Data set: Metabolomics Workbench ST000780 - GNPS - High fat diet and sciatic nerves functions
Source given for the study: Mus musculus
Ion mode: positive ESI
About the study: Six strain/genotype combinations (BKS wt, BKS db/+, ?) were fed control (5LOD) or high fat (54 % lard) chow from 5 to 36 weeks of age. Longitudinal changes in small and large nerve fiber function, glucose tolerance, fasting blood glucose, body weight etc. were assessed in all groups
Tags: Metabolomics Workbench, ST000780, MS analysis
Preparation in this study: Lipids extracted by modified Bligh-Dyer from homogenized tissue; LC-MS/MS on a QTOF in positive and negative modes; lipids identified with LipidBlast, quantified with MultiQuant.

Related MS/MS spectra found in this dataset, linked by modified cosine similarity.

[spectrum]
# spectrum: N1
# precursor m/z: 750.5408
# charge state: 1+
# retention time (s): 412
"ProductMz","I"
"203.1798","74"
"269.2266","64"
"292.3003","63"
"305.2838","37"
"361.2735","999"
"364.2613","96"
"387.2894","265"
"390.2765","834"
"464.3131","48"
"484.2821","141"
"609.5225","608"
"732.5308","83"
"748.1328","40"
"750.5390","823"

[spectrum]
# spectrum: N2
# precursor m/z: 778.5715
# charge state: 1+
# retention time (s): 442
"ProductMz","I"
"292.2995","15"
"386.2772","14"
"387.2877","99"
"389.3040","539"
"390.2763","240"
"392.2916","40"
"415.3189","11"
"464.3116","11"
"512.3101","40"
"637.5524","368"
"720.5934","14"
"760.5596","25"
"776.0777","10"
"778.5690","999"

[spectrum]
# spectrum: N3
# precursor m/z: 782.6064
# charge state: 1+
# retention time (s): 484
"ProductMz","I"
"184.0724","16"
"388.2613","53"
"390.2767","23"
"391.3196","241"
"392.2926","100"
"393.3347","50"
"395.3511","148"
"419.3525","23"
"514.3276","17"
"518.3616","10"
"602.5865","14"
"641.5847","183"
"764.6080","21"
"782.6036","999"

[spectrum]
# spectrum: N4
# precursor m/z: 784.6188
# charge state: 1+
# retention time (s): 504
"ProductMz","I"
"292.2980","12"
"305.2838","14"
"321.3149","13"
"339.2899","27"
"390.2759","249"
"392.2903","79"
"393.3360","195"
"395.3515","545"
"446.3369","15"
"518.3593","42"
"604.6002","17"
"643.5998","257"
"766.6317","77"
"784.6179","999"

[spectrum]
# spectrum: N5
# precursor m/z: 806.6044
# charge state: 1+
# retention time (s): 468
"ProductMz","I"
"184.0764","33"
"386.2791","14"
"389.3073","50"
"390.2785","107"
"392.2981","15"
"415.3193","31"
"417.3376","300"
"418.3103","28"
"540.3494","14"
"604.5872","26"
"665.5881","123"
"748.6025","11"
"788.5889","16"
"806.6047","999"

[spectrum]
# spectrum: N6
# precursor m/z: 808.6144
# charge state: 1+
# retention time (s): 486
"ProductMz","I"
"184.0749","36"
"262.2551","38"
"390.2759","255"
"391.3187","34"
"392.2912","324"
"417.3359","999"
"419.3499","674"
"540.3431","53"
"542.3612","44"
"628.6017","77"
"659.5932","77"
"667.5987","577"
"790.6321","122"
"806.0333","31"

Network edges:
N6 = N4 +C2 (23.9956)
N4 = N2 +H6 (6.0473)
N4 = N3 +H2 (2.0124)
N2 = N1 +C2H4 (28.0307)
N5 = N2 +C2H4 (28.0330)

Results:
N6: Ion C47H87NO7P+, likely [M+H]+ of C47H86NO7P; structure open.
N4: Ion C45H87NO7P+, likely [M+H]+ of C45H86NO7P; structure open.
N2: Ion C45H81NO7P+, likely [M+H]+ of C45H80NO7P; structure open. Class: Glycerophospholipids.
N3: Assigned ions: 641.5847 C43H77O3+, 395.3511 C25H47O3+, 391.3196 C25H43O3+, 388.2613 C20H39NO4P+. The ion is C45H85NO7P+. Confidence 0.99.
N1: Tentative: PE O-38:6 (C43H76NO7P, [M+H]+).
N5: The ion is C47H85NO7P+.
